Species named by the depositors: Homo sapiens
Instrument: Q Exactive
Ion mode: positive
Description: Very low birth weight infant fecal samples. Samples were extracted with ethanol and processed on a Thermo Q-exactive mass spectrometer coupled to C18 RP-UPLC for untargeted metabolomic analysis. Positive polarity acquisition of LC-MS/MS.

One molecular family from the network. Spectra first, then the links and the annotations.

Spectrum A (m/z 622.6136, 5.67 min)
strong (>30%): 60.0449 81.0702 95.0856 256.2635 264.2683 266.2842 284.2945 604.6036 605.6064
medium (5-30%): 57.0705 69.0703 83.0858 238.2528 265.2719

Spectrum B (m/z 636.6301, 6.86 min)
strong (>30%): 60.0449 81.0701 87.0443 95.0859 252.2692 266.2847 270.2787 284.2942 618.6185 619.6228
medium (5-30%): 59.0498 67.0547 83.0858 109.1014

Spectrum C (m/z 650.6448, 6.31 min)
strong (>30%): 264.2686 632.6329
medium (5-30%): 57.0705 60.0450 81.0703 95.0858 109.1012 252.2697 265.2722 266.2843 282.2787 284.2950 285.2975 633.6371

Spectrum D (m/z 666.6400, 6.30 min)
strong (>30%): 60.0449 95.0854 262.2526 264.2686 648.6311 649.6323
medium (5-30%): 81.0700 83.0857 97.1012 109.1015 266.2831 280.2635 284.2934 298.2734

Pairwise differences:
B - A: 14.0165 (+CH2)
C - A: 28.0312 (+C2H4)
D - A: 44.0264 (+C2H4O)

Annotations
B: [M+H]+ of Cer 41:1;O2, C41H81NO3.
A: Ion formula C40H80NO3+; adduct and structure open. Likely class: Sphingolipids.
C: Fragments: 632.6329 C42H82NO2+, 284.2950 C18H38NO+, 266.2843 C18H36N+, 264.2686 C18H34N+. Cer 18:1;O2/24:0, C42H83NO3, [M+H]+; ceramide by its class-specific fragments.
D: Fragment formulas: 648.6311 C42H82NO3+, 60.0449 C2H6NO+. Ion formula C42H84NO4+; adduct and structure open. Confidence 0.99.
